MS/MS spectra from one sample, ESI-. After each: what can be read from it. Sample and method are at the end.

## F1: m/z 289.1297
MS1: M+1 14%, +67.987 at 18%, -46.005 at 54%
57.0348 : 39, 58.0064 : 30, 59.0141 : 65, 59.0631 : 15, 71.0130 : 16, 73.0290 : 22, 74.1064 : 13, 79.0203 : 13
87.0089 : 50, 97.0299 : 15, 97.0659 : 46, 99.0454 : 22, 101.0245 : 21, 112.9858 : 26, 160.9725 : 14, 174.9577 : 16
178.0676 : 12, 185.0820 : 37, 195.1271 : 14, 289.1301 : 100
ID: Tentative composition C13H21O7-. RT = 4.4 min Collision energy 28.

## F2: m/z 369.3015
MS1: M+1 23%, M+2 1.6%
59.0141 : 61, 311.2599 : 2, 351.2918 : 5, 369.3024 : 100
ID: C22H41O4-; most likely C22H42O4 as [M-H]-. No structure assigned. RT = 4.4 min Collision energy 28.
Candidates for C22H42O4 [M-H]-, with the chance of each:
CCCCC(C)(C)C(O)CCC1CCCC1CCCCC(O)CC(=O)O, p=0.10
2-(3,5-dimethyl-5-pentadecyldioxolan-3-yl)acetic acid, CCCCCCCCCCCCCCCC1(C)CC(C)(CC(=O)O)OO1, p=0.04
not listed, p=0.86

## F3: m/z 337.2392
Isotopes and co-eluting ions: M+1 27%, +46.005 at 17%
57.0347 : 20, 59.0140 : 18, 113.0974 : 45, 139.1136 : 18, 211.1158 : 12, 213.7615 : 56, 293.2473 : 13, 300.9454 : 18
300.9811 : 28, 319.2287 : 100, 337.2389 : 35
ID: Ion formula C20H33O4-; adduct and structure open. RT = 4.4 min Collision energy 28.

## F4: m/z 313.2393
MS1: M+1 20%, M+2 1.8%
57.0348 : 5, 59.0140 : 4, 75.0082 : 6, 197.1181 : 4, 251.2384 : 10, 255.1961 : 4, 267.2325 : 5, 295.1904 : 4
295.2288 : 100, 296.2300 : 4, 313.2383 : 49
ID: Tentative composition C18H33O4-. RT = 4.4 min Collision energy 28.

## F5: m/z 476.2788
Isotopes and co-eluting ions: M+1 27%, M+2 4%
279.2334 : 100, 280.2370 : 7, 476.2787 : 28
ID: lysophosphatidylethanolamine; LPE 18:2; C23H44NO7P; [M-H]-. RT = 4.5 min Collision energy 28.

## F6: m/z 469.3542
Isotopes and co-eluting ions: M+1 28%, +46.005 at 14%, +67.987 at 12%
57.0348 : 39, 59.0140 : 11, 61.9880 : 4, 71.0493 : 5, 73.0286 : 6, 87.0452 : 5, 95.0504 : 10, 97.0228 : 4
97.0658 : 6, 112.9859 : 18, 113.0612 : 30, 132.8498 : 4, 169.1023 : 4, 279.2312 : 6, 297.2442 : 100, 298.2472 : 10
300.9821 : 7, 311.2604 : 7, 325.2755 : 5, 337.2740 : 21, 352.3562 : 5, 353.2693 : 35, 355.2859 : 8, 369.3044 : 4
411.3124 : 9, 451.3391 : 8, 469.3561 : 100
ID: C27H49O6-; most likely C27H50O6 as [M-H]-. No structure assigned. RT = 4.5 min Collision energy 28.

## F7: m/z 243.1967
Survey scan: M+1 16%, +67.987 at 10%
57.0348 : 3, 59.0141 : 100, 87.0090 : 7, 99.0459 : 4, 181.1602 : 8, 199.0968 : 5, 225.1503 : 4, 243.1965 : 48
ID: Ion formula C14H27O3-; adduct and structure open. RT = 4.5 min Collision energy 28.

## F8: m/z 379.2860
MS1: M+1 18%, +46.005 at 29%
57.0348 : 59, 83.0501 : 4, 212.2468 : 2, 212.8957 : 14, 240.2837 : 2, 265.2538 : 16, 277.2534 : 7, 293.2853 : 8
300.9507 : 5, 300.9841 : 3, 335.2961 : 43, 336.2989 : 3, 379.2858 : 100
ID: C23H39O4-; most likely C23H40O4 as [M-H]-. No structure assigned. RT = 4.5 min Collision energy 28.

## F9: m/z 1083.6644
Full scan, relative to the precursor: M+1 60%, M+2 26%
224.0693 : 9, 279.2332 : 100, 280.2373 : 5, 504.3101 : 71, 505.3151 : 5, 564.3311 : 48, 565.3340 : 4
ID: No confident match or formula. RT = 4.5 min Collision energy 28.

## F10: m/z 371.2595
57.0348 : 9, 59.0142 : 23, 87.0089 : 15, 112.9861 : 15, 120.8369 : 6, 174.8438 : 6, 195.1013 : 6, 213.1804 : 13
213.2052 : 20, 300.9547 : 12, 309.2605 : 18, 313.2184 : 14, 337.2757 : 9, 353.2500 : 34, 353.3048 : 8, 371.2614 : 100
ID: Ion formula C24H35O3-; adduct and structure open. RT = 4.5 min Collision energy 28.

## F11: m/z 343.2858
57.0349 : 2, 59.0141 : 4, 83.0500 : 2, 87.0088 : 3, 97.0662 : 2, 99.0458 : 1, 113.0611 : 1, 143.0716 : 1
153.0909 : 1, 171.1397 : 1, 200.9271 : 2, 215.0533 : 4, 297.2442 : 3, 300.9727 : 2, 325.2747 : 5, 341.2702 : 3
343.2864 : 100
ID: Ion formula C20H39O4-; adduct and structure open. Class: Fatty Acyls. RT = 4.5 min Collision energy 28.
Candidates, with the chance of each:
Ethyl octanoate, CCCCCCCC(=O)OCC as [2M-H]-, p=0.30
ethyl 9,18-dihydroxyoctadecanoate, CCOC(=O)CCCCCCCC(O)CCCCCCCCCO as [M-H]-, p=0.04
Octyl acetate, CCCCCCCCOC(C)=O as [2M-H]-, p=0.03
not listed, p=0.63

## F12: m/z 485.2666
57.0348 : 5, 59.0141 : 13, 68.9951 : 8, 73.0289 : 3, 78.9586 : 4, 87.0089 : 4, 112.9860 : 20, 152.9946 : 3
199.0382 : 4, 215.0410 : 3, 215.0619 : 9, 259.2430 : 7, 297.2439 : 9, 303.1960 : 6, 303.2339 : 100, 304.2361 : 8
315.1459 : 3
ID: C25H42O7P-; most likely C25H43O7P as [M-H]-. No structure assigned. Class: Glycerophospholipids. RT = 4.5 min Collision energy 28.
Candidates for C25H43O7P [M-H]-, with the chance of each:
CCCCCC=CCC=CCC=CCC=CCCCC(=O)OCC(O)COP(=O)(O)OCC (in silico), p=0.10
CCCCCC=CCC=CCC=CCC=CCCCC(=O)OC(CO)COP(=O)(O)OCC (in silico), p=0.07
not listed, p=0.83

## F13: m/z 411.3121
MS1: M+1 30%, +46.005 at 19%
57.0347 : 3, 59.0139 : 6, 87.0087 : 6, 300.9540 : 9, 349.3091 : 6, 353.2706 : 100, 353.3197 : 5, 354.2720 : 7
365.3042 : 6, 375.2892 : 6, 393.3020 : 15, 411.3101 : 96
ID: Ion formula C24H43O5-; adduct and structure open. RT = 4.5 min Collision energy 28.

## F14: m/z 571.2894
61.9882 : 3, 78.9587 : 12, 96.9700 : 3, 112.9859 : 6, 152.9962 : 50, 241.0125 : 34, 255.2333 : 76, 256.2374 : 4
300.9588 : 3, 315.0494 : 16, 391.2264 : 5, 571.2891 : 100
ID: Ion formula C25H48O12P-; adduct and structure open. Class: Glycerophospholipids. RT = 4.6 min Collision energy 28.

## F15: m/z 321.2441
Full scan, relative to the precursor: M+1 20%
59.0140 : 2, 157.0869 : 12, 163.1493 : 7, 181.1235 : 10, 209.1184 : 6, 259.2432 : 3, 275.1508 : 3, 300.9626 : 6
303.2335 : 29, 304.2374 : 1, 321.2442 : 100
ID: Ion formula C20H33O3-; adduct and structure open. Class: Fatty Acyls. RT = 4.6 min Collision energy 28.

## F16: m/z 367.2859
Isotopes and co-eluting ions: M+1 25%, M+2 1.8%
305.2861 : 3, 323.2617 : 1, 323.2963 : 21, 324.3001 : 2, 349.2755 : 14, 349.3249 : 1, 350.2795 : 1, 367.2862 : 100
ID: C22H39O4-; most likely C22H40O4 as [M-H]-. No structure assigned. Class: Fatty Acyls. RT = 4.6 min Collision energy 28.

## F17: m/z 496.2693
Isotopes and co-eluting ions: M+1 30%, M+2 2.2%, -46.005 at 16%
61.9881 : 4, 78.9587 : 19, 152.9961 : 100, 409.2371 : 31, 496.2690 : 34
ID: Ion formula C22H43NO9P-; adduct and structure open. Class: Glycerophospholipids. RT = 4.6 min Collision energy 28.

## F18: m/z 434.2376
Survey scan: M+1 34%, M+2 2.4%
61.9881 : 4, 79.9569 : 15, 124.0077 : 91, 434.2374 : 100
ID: Tentative composition C24H36NO4S-. RT = 4.6 min Collision energy 28.

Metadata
Organism: Mus musculus
Acquired on: Thermo Q Exactive HF hybrid Orbitrap
Study design: Lipidomics of liver from wild-type and Cyp2c44 knockout mice on standard chow, testing whether loss of the epoxygenase changes hepatic lipid and fatty acid levels. Liver homogenates were analysed in positive and negative ionisation modes.
Medium: standard chow diet
Material: liver
Dataset: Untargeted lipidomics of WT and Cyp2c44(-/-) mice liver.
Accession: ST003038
